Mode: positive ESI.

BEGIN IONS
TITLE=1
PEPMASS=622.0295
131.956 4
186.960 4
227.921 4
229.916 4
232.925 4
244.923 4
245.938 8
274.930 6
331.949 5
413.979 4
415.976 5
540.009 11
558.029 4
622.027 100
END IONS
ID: Not annotated. Eluted at 5.0 min.

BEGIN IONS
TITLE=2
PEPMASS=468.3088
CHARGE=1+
86.097 2
104.107 1
125.000 7 C2H6O4P+
166.063 2
184.040 2
184.073 100 C5H15NO4P+
185.076 9
186.076 2
450.306 1
468.309 46 precursor
END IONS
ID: Composition C22H47NO7P+; not identified further. Likely class: Glycerophospholipids. (p = 1.00). Eluted at 6.3 min.

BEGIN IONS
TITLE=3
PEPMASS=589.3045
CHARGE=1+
196.099 7
198.117 5
210.116 5
211.125 8
281.144 5 C9H21N4O6+
343.164 100 C19H23N2O4+
344.171 9
345.174 16
441.963 4
464.213 6
465.222 7
466.226 6
587.290 15
589.302 52 precursor
END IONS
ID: Ion C33H41N4O6+, likely [M+H]+ of C33H40N4O6; structure open. Likely class: Tetrapyrroles and derivatives. (p = 0.91). Eluted at 3.8 min.
Chance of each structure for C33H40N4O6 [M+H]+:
- C=CC1=C(C)C(CC2=NC(=Cc3[nH]c(CC4NC(=O)C(C)=C4CC)c(C)c3CCC(=O)O)C(CCC(=O)O)=C2C)NC1=O 33%
- none of these 67%

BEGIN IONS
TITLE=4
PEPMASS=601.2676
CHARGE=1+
225.103 5
238.122 3
239.121 4
240.124 7
243.109 3
255.113 5 C15H15N2O2+
271.145 8 C16H19N2O2+
285.122 5 C16H17N2O3+
299.139 100 C17H19N2O3+
300.143 27
301.153 6 C17H21N2O3+
303.135 19 C16H19N2O4+
304.138 3
476.211 3
END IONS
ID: Composition C33H37N4O7+; not identified further. Likely class: Tetrapyrroles and derivatives. (p = 0.95). Eluted at 5.3 min.

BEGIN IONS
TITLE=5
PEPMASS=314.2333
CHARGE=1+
83.087 1
85.028 31 C4H5O2+
94.036 2
94.076 2
95.085 1 C7H11+
135.115 2
145.089 2
153.128 4 C10H17O+
222.946 1
253.141 2
255.161 9
256.163 2
312.217 7
314.233 100 precursor
END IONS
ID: Composition C17H32NO4+; not identified further. Likely class: Fatty Acyls. (p = 0.99). Eluted at 4.5 min.

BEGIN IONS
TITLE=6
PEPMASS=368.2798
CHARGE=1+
85.028 18 C4H5O2+
95.085 1 C7H11+
107.087 1
109.101 1 C8H13+
119.086 1 C9H11+
121.100 1 C9H13+
133.101 1 C10H13+
144.105 1
157.047 1
163.153 1
189.165 2
309.207 3
310.218 1
368.280 100 precursor
END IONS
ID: Composition C21H38NO4+; not identified further. Likely class: Fatty Acyls. (p = 1.00). Eluted at 5.8 min.

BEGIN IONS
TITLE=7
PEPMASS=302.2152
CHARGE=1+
81.070 20 C6H9+
95.085 30 C7H11+
109.103 26
123.117 17 C9H15+
163.149 13 C12H19+
165.164 97 C12H21+
166.165 18
189.164 41 C14H21+
190.166 17
207.173 52 C14H23O+
225.185 22 C14H25O2+
285.189 100 C16H29O2S+
286.190 27
302.213 65 precursor
END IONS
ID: Composition C16H32NO2S+; not identified further. (p = 0.97). Eluted at 5.6 min.

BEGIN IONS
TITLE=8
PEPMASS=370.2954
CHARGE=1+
85.028 24 C4H5O2+
86.032 1
121.099 1
144.103 1
191.180 2 C14H23+
209.190 1 C14H25O+
311.221 4 C18H31O4+
312.226 1
370.296 100 precursor
END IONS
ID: Composition C21H40NO4+; not identified further. Likely class: Fatty Acyls. (p = 1.00). Eluted at 6.3 min.

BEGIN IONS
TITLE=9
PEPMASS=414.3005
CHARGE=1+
76.039 10 C2H6NO2+
147.117 4 C11H15+
158.080 6 C7H12NO3+
161.133 5
175.148 4 C13H19+
215.179 5 C16H23+
227.182 4
229.195 3 C17H25+
252.159 5 C14H22NO3+
321.256 4
322.261 5
339.268 16 C24H35O+
340.276 4 C24H36O+•
414.299 100 precursor
END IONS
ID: Composition C26H40NO3+; not identified further. Likely class: Steroids and steroid derivatives. (p = 0.99). Eluted at 4.1 min.
Chance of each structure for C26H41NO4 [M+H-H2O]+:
- CC(CCC(=O)NCC(=O)O)C1CCC2C3CC=C4CC(O)CCC4(C)C3CCC12C 30%
- none of these 70%

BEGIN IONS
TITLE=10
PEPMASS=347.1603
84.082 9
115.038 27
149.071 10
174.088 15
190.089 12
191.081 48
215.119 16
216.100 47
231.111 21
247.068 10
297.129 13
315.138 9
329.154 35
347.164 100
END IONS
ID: Unknown. Eluted at 4.0 min.

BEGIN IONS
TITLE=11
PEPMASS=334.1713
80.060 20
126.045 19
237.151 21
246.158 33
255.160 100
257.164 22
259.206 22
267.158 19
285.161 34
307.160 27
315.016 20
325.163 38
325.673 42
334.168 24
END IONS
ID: Not annotated. Eluted at 5.1 min.

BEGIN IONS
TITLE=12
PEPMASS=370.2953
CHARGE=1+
83.087 2
85.028 50 C4H5O2+
111.078 2
129.059 2
144.098 3
191.188 2
235.108 2
281.174 2
295.175 2
307.150 2
311.220 3
368.178 2
368.275 2
370.297 100 precursor
END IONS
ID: Composition C21H40NO4+; not identified further. (p = 1.00). Eluted at 6.2 min.

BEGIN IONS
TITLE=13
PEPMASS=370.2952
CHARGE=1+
85.029 24 C4H5O2+
109.100 4
121.102 2 C9H13+
140.070 2 C7H10NO2+
207.084 2
218.926 2
221.154 2
236.092 2
253.180 2 C15H25O3+
259.079 2
311.219 3
328.204 2
368.282 2
370.296 100 precursor
END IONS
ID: Composition C21H40NO4+; not identified further. (p = 0.97). Eluted at 6.2 min.

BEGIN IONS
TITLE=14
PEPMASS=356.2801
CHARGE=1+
83.085 3 C6H11+
85.028 36 C4H5O2+
111.118 2
117.093 2
144.101 2 C7H14NO2+
156.948 2
190.133 3
245.078 3
252.912 2
291.930 2
297.206 8 C17H29O4+
298.220 3
333.165 2
356.279 100 precursor
END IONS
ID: CAR 13:1, C20H37NO4, [M+H]+; acylcarnitine by its class-specific fragments. Eluted at 5.8 min.

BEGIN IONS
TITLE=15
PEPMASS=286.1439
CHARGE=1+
98.974 5
109.102 7
115.051 15
120.072 6
121.097 6
135.045 18
143.051 6
149.136 9
173.057 12
201.055 86 C12H9O3+
227.124 6
267.124 8
277.130 5
286.145 100 precursor
END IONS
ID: Composition C17H20NO3+; not identified further. Likely class: Benzodioxoles. (p = 1.00). Eluted at 5.9 min.

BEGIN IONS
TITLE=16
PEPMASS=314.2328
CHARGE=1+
85.028 26 C4H5O2+
86.033 1
97.064 1
135.117 2 C10H15+
144.103 2 C7H14NO2+
153.127 1
253.142 1
255.160 8 C14H23O4+
256.165 2
314.234 100 precursor
END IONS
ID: Level 3: CAR 10:1 | C17H31NO4 | [M+H]+. The chain is known only by its carbons and double bonds. Eluted at 4.4 min.

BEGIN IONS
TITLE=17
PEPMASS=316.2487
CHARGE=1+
85.028 28 C4H5O2+
86.032 1
144.104 1
155.143 3 C10H19O+
257.175 8 C14H25O4+
258.178 1
316.249 100 precursor
END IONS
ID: Composition C17H34NO4+; not identified further. Likely class: Fatty Acyls. (p = 1.00). Eluted at 4.9 min.

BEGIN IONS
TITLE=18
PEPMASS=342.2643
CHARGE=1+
85.028 36 C4H5O2+
86.032 1
95.088 1
103.039 1
107.086 2 C8H11+
121.101 1
122.104 1
144.100 1
163.149 3
181.157 2 C12H21O+
240.232 4 C15H30NO+
283.191 6
284.189 1
342.265 100 precursor
END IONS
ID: Level 3: CAR 12:1 | C19H35NO4 | [M+H]+. Eluted at 5.4 min.

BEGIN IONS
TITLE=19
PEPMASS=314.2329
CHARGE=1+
85.028 44 C4H5O2+
135.116 8 C10H15+
157.046 3
171.137 3 C10H19O2+
172.145 3
212.205 3
215.116 3
229.074 3
245.123 3
255.159 15 C14H23O4+
255.235 3
256.166 4
303.180 3
314.233 100 precursor
END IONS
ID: Composition C17H32NO4+; not identified further. Likely class: Fatty Acyls. (p = 0.99). Eluted at 4.4 min.

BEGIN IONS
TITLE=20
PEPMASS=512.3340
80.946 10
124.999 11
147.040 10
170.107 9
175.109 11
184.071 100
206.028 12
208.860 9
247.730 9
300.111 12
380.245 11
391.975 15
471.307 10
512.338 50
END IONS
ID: Not annotated. Eluted at 5.1 min.

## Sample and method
Organism or sample type: Homo sapiens
Instrument: maXis 4G
Preparation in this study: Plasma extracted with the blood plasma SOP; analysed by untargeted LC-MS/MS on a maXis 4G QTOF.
Clinical group: liver cirrhosis
Material: blood plasma
Dataset: Nobel twin study blood plasma
Keywords: blood, serum, twins, NAFLD, Cirrhosis
